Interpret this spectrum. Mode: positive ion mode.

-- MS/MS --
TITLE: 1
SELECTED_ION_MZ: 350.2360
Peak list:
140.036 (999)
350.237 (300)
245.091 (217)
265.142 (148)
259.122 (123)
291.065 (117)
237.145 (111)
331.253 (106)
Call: No confident match or formula. It comes off at 5.6 min.

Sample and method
Organism or sample type: Homo sapiens
Acquired on: maXis
Preparation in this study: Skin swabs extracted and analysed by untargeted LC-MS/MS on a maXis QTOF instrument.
Material: skin swab
Clinical group: psoriasis
Project: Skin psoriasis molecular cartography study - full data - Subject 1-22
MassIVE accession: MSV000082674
